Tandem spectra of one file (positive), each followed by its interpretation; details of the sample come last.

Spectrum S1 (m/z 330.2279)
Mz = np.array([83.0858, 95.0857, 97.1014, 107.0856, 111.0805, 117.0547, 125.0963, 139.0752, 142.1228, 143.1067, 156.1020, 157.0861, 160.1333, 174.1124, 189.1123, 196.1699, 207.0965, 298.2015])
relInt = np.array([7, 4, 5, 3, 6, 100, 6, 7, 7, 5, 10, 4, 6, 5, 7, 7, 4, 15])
label = ["C6H11+", "", "C7H13+", "", "C7H11O+", "C5H9O3+", "C8H13O+", "C8H11O2+", "", "C8H15O2+", "C8H14NO2+", "", "C8H18NO2+", "C8H16NO3+", "C9H17O4+", "C12H22NO+", "", "C16H28NO4+"]
Interpretation: The ion is C17H32NO5+. It comes off at 524 s.

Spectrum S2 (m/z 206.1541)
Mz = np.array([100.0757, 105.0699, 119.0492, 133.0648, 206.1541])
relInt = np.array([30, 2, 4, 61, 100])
label = ["C5H10NO+", "", "C8H7O+", "C9H9O+", "precursor"]
Interpretation: Ion C13H20NO+, likely [M+H]+ of C13H19NO; structure open. It comes off at 514 s.

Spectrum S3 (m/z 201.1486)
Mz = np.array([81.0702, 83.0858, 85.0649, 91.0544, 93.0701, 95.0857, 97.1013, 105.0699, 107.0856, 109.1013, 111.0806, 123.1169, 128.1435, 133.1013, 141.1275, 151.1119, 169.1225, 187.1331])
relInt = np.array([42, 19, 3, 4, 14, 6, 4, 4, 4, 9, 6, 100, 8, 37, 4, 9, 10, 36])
label = ["C6H9+", "C6H11+", "", "C7H7+", "C7H9+", "C7H11+", "C7H13+", "C8H9+", "C8H11+", "C8H13+", "C7H11O+", "C9H15+", "", "C10H13+", "C9H17O+", "C10H15O+", "C10H17O2+", "C10H19O3+"]
Interpretation: Ion C11H21O3+, likely [M+H]+ of C11H20O3; structure open. It comes off at 516 s.
Candidates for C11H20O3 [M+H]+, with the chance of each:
Methyl 9-oxodecanoate, COC(=O)CCCCCCCC(C)=O 0.43
methyl (2S,4S,6R)-2,4,6-trimethyl-7-oxoheptanoate, COC(=O)C(C)CC(C)CC(C)C=O 0.05
other 0.52

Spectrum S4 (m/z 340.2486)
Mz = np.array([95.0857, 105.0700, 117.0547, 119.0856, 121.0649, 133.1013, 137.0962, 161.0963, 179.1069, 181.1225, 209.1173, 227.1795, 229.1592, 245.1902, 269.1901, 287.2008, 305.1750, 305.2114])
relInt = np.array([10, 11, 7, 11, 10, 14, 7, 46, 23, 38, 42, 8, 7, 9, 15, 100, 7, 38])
label = ["C7H11+", "C8H9+", "C5H9O3+", "C9H11+", "C8H9O+", "C10H13+", "C9H13O+", "C11H13O+", "C11H15O2+", "C11H17O2+", "C12H17O3+", "C17H23+", "C16H21O+", "C17H25O+", "C19H25O+", "C19H27O2+", "", "C19H29O3+"]
Interpretation: The ion is C19H34NO4+. It comes off at 513 s.

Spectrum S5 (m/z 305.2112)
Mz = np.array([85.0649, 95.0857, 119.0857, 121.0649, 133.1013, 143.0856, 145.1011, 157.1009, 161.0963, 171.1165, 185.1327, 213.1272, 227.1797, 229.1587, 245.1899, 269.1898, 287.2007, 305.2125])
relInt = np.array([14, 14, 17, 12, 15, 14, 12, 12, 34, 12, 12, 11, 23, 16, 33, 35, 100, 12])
label = ["C5H9O+", "C7H11+", "C9H11+", "C8H9O+", "C10H13+", "C11H11+", "C11H13+", "C12H13+", "C11H13O+", "C13H15+", "C14H17+", "", "C17H23+", "C16H21O+", "C17H25O+", "C19H25O+", "C19H27O2+", "precursor"]
Interpretation: The ion is C19H29O3+. It comes off at 512 s.

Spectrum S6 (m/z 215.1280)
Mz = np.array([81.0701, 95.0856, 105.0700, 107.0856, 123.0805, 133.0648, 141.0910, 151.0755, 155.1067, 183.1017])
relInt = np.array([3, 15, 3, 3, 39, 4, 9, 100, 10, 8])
label = ["", "C7H11+", "", "", "C8H11O+", "", "C8H13O2+", "C9H11O2+", "C9H15O2+", "C10H15O3+"]
Interpretation: Ion C11H19O4+, likely [M+H]+ of C11H18O4; structure open. Likely class: Fatty Acyls. It comes off at 512 s.
Candidates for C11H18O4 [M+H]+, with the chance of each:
COC(=O)CCC=CCCCC(=O)OC (in silico) 0.11
dimethyl 2-(4-methylpent-4-enyl)propanedioate, C=C(C)CCCC(C(=O)OC)C(=O)OC 0.09
dimethyl (Z)-3-methyloct-2-enedioate, COC(=O)C=C(C)CCCCC(=O)OC 0.04
other 0.76

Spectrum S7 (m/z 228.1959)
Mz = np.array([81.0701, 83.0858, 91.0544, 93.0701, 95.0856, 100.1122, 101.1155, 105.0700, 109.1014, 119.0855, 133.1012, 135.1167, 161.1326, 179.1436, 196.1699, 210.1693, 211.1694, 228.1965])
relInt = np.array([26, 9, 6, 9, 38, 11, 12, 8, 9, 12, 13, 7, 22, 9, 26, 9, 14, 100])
label = ["C6H9+", "C6H11+", "C7H7+", "C7H9+", "C7H11+", "C6H14N+", "", "C8H9+", "C8H13+", "C9H11+", "C10H13+", "C10H15+", "C12H17+", "C12H19O+", "C12H22NO+", "", "C13H23O2+", "precursor"]
Interpretation: Ion C13H26NO2+, likely [M+H]+ of C13H25NO2; structure open. It comes off at 520 s.

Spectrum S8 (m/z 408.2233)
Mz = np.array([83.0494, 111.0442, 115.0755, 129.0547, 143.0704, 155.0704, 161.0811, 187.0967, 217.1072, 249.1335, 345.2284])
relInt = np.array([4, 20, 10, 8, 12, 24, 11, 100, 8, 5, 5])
label = ["", "C6H7O2+", "C6H11O2+", "C6H9O3+", "C7H11O3+", "C8H11O3+", "C7H13O4+", "C9H15O4+", "C10H17O5+", "C11H21O6+", ""]
Interpretation: Ion C18H34NO9+, likely [M+NH4]+ of C18H30O9; structure open. Likely class: Carboxylic acids and derivatives. It comes off at 522 s.
Candidates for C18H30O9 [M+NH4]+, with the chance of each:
COC(=O)CCCCC(=O)OCCOCCOC(=O)CCCCC(=O)OC (in silico) 0.16
CCCC(C(=O)OC)C(=O)OCCOCCOC(=O)C(CCC)C(=O)OC 0.05
COC(=O)C(C(=O)OCCOCCOC(=O)C(C(=O)OC)C(C)C)C(C)C 0.05
other 0.74

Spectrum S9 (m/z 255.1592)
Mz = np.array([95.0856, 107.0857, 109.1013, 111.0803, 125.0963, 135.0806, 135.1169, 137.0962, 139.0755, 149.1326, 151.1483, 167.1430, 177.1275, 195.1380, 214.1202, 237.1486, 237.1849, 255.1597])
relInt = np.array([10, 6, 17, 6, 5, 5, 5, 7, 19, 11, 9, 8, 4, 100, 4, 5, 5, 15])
label = ["C7H11+", "C8H11+", "C8H13+", "C7H11O+", "C8H13O+", "C9H11O+", "C10H15+", "C9H13O+", "C8H11O2+", "C11H17+", "C11H19+", "C11H19O+", "C12H17O+", "C12H19O2+", "", "C14H21O3+", "", "precursor"]
Interpretation: The ion is C14H23O4+. It comes off at 518 s.

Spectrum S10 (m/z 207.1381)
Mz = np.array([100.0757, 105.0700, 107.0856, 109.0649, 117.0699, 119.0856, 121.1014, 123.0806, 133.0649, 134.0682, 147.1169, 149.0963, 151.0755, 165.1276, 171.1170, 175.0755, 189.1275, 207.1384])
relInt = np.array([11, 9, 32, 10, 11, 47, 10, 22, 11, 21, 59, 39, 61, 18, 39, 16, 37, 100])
label = ["", "C8H9+", "C8H11+", "C7H9O+", "C9H9+", "C9H11+", "C9H13+", "C8H11O+", "C9H9O+", "", "C11H15+", "C10H13O+", "C9H11O2+", "C11H17O+", "C13H15+", "", "C13H17O+", "precursor"]
Interpretation: The ion is C13H19O2+. It comes off at 513 s.

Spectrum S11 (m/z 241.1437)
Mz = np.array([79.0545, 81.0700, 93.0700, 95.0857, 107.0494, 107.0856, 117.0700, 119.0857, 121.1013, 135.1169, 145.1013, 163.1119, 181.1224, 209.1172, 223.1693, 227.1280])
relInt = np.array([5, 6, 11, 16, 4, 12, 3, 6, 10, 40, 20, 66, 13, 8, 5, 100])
label = ["C6H7+", "C6H9+", "C7H9+", "C7H11+", "C7H7O+", "C8H11+", "", "C9H11+", "C9H13+", "C10H15+", "C11H13+", "C11H15O+", "C11H17O2+", "C12H17O3+", "", "C12H19O4+"]
Interpretation: Ion C13H21O4+, likely [M+H]+ of C13H20O4; structure open. It comes off at 524 s.

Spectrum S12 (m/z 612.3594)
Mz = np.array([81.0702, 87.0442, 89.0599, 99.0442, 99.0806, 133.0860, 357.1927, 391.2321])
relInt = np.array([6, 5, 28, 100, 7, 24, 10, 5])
label = ["C6H9+", "C4H7O2+", "C4H9O2+", "C5H7O2+", "C6H11O+", "C6H13O3+", "", "C19H35O8+"]
Interpretation: Ion C28H54NO13+, likely [M+NH4]+ of C28H50O13; structure open. Likely class: Carboxylic acids and derivatives. It comes off at 511 s.

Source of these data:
Source given for the study: environmental samples
Acquired on: Q Exactive
Setting: coral reef
Material: reef water dissolved organic matter
Data set: Moorea2021 Diel PearlJam Recharge
Keywords: Coral reefs, DOM
